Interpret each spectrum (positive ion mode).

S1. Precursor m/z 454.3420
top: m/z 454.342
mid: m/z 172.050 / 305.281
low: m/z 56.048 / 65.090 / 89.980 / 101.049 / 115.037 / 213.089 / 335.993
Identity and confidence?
Unassigned. Observed at 499 s.

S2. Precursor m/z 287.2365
top: m/z 287.237 [C20H31O+ precursor]
high: m/z 105.070 [C8H9+] / 269.226 [C20H29+ (H2O lost)]
mid: m/z 71.086 [C5H11+] / 117.070 [C9H9+] / 131.086 [C10H11+] / 145.101 [C11H13+] / 157.102 [C12H13+] / 161.095 / 171.117 [C13H15+] / 243.211 [C18H27+ (C2H4O lost)]
low: m/z 57.070 [C4H9+] / 69.930 / 85.101 [C6H13+] / 129.070 [C10H9+] / 152.043 / 175.112 [C12H15O+] / 185.133 [C14H17+] / 213.164 [C16H21+ (C4H10O lost)]
What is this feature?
Composition C20H31O+; not identified further. Estimated probability 1.00. Observed at 515 s.

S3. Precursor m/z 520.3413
top: m/z 184.073 [C5H15NO4P+]
high: m/z 104.107 [C5H14NO+]
mid: m/z 86.097 [C5H12N+]
low: m/z 81.070 / 95.086 / 98.984 / 125.000 [C2H6O4P+] / 148.004 / 155.010 [C3H8O5P+] / 207.042 / 502.333 / 520.334
Annotation?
Fragments are those of a lysophosphatidylcholine. Mass fits LPC 18:2, C26H50NO7P, as [M+H]+. The chain is known only by its carbons and double bonds. Observed at 452 s.

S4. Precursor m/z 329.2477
top: m/z 329.248 [C22H33O2+ precursor]
mid: m/z 81.070 [C6H9+] / 93.070 [C7H9+] / 95.086 [C7H11+] / 119.085 [C9H11+] / 121.101 [C9H13+] / 131.086 [C10H11+] / 133.101 [C10H13+] / 147.117 [C11H15+] / 161.132 [C12H17+]
low: m/z 67.055 [C5H7+] / 91.054 [C7H7+] / 105.070 [C8H9+] / 107.086 [C8H11+] / 109.101 [C8H13+] / 117.070 [C9H9+] / 135.117 [C10H15+] / 145.101 [C11H13+] / 149.133 [C11H17+] / 157.101 [C12H13+] / 159.117 [C12H15+] / 173.133 [C13H17+] / 175.148 [C13H19+] / 187.148 [C14H19+] / 201.164 [C15H21+] / 215.180 [C16H23+] / 269.226 / 311.237 [C22H31O+ (H2O lost)]
Which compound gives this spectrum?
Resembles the [M+H]+ spectrum of 2-Androstenone (CC12CCC3C(CCC4CC=CCC43C)C1CCC2=O, m/z 273.2213); the precursor differs by +C3H4O. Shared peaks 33, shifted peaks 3. That gives C22H32O2 ([M+H]+). The formula is firmer than the structure. Observed at 455 s.

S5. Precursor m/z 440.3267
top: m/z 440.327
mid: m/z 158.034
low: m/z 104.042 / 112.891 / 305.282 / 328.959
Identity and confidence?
Not annotated. Observed at 480 s.

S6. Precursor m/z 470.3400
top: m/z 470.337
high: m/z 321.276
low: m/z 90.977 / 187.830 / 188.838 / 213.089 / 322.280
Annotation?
No annotation. Observed at 443 s.

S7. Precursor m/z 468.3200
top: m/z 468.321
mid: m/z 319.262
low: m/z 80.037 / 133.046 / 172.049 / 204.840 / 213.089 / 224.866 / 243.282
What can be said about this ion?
Not annotated. Observed at 484 s.

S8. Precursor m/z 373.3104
top: m/z 123.044 [C7H7O2+]
mid: m/z 69.070 [C5H9+] / 137.060 [C8H9O2+] / 163.076 [C10H11O2+] / 373.310 [C25H41O2+ precursor]
low: m/z 55.055 [C4H7+] / 83.085 [C6H11+] / 97.101 [C7H13+] / 149.060 [C9H9O2+] / 220.209 / 328.331
What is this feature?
Composition C25H41O2+; not identified further. This ion alone may not settle the call. Estimated probability 0.96. Observed at 435 s.

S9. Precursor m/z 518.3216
top: m/z 104.107 [C5H14NO+]
high: m/z 459.250 [C21H41NaO7P+ (C3H9N lost)]
mid: m/z 86.097 [C5H12N+] / 146.982 [C2H5NaO4P+]
low: m/z 58.938 / 66.050 / 90.977 / 313.274 [C19H37O3+] / 354.260 / 492.363
Which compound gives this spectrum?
[M+Na]+ of LPC 16:0, C24H50NO7P; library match, given at the level the spectrum supports. (lysophosphatidylcholine). Observed at 485 s.

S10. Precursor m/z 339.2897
top: m/z 339.291 [C21H39O3+ precursor]
high: m/z 69.070 [C5H9+] / 81.070 [C6H9+] / 83.086 [C6H11+] / 95.085 [C7H11+] / 97.101 [C7H13+]
mid: m/z 55.055 [C4H7+] / 57.070 [C4H9+] / 67.055 [C5H7+] / 93.070 [C7H9+] / 109.101 [C8H13+] / 121.101 [C9H13+] / 135.116 [C10H15+]
low: m/z 57.034 [C3H5O+] / 71.086 [C5H11+] / 79.055 [C6H7+] / 85.101 [C6H13+] / 111.117 [C8H15+] / 149.133 [C11H17+] / 186.017 / 297.339
Which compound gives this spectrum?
C21H39O3+; most likely C21H40O4 as [M+H-H2O]+. No structure assigned. Likely class: Glycerolipids. Estimated probability 0.97. Observed at 448 s.

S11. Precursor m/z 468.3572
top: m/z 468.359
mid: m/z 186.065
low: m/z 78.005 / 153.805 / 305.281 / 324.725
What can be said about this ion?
No annotation. Observed at 515 s.

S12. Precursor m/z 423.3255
top: m/z 165.091 [C10H13O2+]
mid: m/z 81.070 [C6H9+] / 95.086 [C7H11+] / 107.086 [C8H11+] / 109.101 [C8H13+]
low: m/z 182.950
Identity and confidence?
Composition C29H43O2+; not identified further. Estimated probability 1.00. Observed at 524 s.

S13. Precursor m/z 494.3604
top: m/z 322.347 [C22H44N+]
high: m/z 340.358 [C22H46NO+]
mid: m/z 84.081 / 104.107 / 184.073 / 476.350 [C25H51NO5P+ (H2O lost)] / 494.362 [C25H53NO6P+ precursor]
low: m/z 57.070 / 69.070 / 81.070 / 83.086 / 98.984 / 155.011 [C3H8O5P+] / 323.351 / 341.359 / 420.323 [C22H47NO4P+ (C3H6O2 lost)]
What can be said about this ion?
Tentative: LPE O-20:1 (C25H52NO6P, [M+H]+). Observed at 452 s.

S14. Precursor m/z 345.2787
top: m/z 345.280 [C23H37O2+ precursor]
high: m/z 81.070 [C6H9+] / 133.101 [C10H13+]
mid: m/z 67.055 [C5H7+] / 93.070 [C7H9+] / 95.086 [C7H11+] / 105.070 [C8H9+] / 109.101 [C8H13+] / 119.085 [C9H11+] / 121.101 [C9H13+] / 135.116 [C10H15+] / 161.132 [C12H17+] / 175.148 [C13H19+] / 189.164 [C14H21+]
low: m/z 107.086 [C8H11+] / 131.086 [C10H11+] / 145.102 [C11H13+] / 147.116 [C11H15+] / 265.781
What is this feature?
Composition C23H37O2+; not identified further. Estimated probability 1.00. Observed at 521 s.

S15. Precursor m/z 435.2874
top: m/z 113.000 [CH6O4P+] / 169.026 [C4H10O5P+]
mid: m/z 81.070 [C6H9+] / 89.060 / 95.086 [C7H11+]
low: m/z 55.055 / 57.034 [C3H5O+] / 67.055 [C5H7+] / 69.070 [C5H9+] / 83.086 [C6H11+] / 97.101 [C7H13+] / 109.101 [C8H13+] / 123.117 / 133.086 / 187.037 [C4H12O6P+]
What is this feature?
C22H44O6P+; most likely C22H43O6P as [M+H]+. No structure assigned. Estimated probability 0.98. Observed at 462 s.
Chance of each structure for C22H43O6P [M+H]+: CCCCCCCCC=CCCCCCCC=COCC(O)COP(=O)(O)OC (in silico), p=15%; other, p=85%

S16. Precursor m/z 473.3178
top: m/z 361.193 [C21H30O3P+]
high: m/z 249.067 [C13H14O3P+] / 305.130 [C17H22O3P+]
mid: m/z 64.978 / 417.257 [C25H38O3P+ (C4H8 lost)]
low: m/z 57.070 [C4H9+] / 90.977 / 115.907 / 159.948 / 362.197 / 382.686 / 473.318 [C29H46O3P+ precursor]
What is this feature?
C29H46O3P+; most likely C29H45O3P as [M+H]+. No structure assigned. Likely class: Benzene and substituted derivatives. Estimated probability 0.92. Observed at 536 s.
Chance of each structure for C29H45O3P [M+H]+: CC(C)(C)c1ccc(OP(C)(=O)Oc2ccc(C(C)(C)C)cc2C(C)(C)C)c(C(C)(C)C)c1, p=25%; bis(2,4-ditert-butylphenyl) methyl phosphite, COP(Oc1ccc(C(C)(C)C)cc1C(C)(C)C)Oc1ccc(C(C)(C)C)cc1C(C)(C)C, p=14%; Cc1cc(C(C)(C)C)c(OP(O)Oc2ccc(C(C)(C)C)cc2C(C)(C)C)c(C(C)(C)C)c1, p=11%; other, p=50%

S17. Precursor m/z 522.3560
top: m/z 184.074 [C5H15NO4P+]
high: m/z 104.107 [C5H14NO+]
mid: m/z 86.097 [C5H12N+]
low: m/z 60.081 / 93.949 / 109.014 / 125.000 [C2H6O4P+] / 230.798 / 283.965 / 361.246 / 493.987 / 522.355 [C26H53NO7P+ precursor]
Identity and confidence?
[M+H]+ of LPC 18:1, C26H52NO7P (rule-based lipid annotation). Observed at 482 s.

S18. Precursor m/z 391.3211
top: m/z 123.044 [C7H7O2+]
high: m/z 149.060 [C9H9O2+] / 163.075 [C10H11O2+]
mid: m/z 83.086 [C6H11+] / 137.060 [C8H9O2+]
low: m/z 55.055 [C4H7+] / 57.070 / 69.070 [C5H9+] / 71.086 / 76.880 / 80.948 / 85.069 / 87.926 / 93.928 / 97.101 [C7H13+] / 391.325 [C25H43O3+ precursor]
Identity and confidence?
Composition C25H43O3+; not identified further. Likely class: Fatty Acyls. Estimated probability 1.00. Observed at 435 s.
Chance of each structure for C25H42O3 [M+H]+: 1-(3,5-dihydroxyphenyl)nonadecan-2-one, CCCCCCCCCCCCCCCCCC(=O)Cc1cc(O)cc(O)c1, p=10%; OCCCCCCCCCCC=CCCCCCCCc1cc(O)cc(O)c1 (in silico), p=3%; other, p=87%

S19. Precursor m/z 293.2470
top: m/z 81.070 [C6H9+] / 95.086 [C7H11+] / 109.101 [C8H13+]
high: m/z 67.055 [C5H7+] / 123.117 [C9H15+] / 293.248 [C19H33O2+ precursor]
mid: m/z 121.101 [C9H13+] / 137.132 [C10H17+]
low: m/z 59.050 [C3H7O+] / 69.070 [C5H9+] / 71.008 / 91.054 [C7H7+] / 93.070 [C7H9+] / 99.080 / 149.133 [C11H17+] / 151.112 [C10H15O+] / 261.222 [C18H29O+ (CH4O lost)]
Which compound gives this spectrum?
Composition C19H33O2+; not identified further. Likely class: Fatty Acyls. Estimated probability 1.00. Observed at 501 s.

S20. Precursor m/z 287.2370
top: m/z 287.237 [C20H31O+ precursor]
high: m/z 105.070 [C8H9+] / 131.086 [C10H11+] / 269.227 [C20H29+ (H2O lost)]
mid: m/z 71.086 [C5H11+] / 85.101 [C6H13+] / 117.070 [C9H9+] / 161.097 [C11H13O+] / 171.117 [C13H15+] / 243.212 [C18H27+ (C2H4O lost)]
low: m/z 57.070 [C4H9+] / 67.055 [C5H7+] / 91.054 [C7H7+] / 95.086 [C7H11+] / 119.085 [C9H11+] / 121.102 [C9H13+] / 129.070 [C10H9+] / 133.101 [C10H13+] / 143.086 [C11H11+] / 145.101 [C11H13+] / 157.102 [C12H13+] / 159.117 [C12H15+] / 173.132 [C13H17+] / 185.133 [C14H17+] / 187.148 [C14H19+] / 199.148 [C15H19+ (C5H12O lost)] / 203.180 [C15H23+ (C5H8O lost)] / 270.230
Best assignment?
Composition C20H31O+; not identified further. Estimated probability 1.00. Observed at 460 s.

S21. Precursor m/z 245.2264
top: m/z 245.227 [C18H29+ precursor]
mid: m/z 81.070 [C6H9+] / 95.086 [C7H11+] / 105.070 [C8H9+] / 109.101 [C8H13+] / 119.086 [C9H11+] / 121.101 [C9H13+] / 133.101 [C10H13+] / 135.117 [C10H15+] / 147.117 [C11H15+ (C7H14 lost)] / 161.133 [C12H17+ (C6H12 lost)] / 163.148 [C12H19+ (C6H10 lost)] / 175.148 [C13H19+ (C5H10 lost)] / 189.164 [C14H21+ (C4H8 lost)]
low: m/z 55.055 [C4H7+] / 57.070 [C4H9+] / 67.055 [C5H7+] / 69.070 [C5H9+] / 79.055 [C6H7+] / 83.086 [C6H11+] / 91.054 [C7H7+] / 93.070 [C7H9+] / 107.086 [C8H11+] / 129.845 / 137.133 [C10H17+] / 149.133 [C11H17+ (C7H12 lost)] / 203.178 / 225.871
What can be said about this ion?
Composition C18H29+; not identified further. Estimated probability 1.00. Observed at 465 s.

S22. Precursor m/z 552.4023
top: m/z 104.107 [C5H14NO+] / 184.074 [C5H15NO4P+]
mid: m/z 60.081 [C3H10N+] / 86.096 [C5H12N+]
low: m/z 88.969 / 101.052 / 125.000 [C2H6O4P+] / 267.808 / 406.711 / 549.031
Which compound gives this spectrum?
lysophosphatidylcholine; LPC 20:0; C28H58NO7P; [M+H]+. Observed at 446 s.

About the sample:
Organism or sample type: Mus musculus
Instrument: Q Exactive
Extract: methanol-water (1:1)
Method: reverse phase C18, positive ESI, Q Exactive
Data set: ABX 3D Mouse Plates 1-16
MassIVE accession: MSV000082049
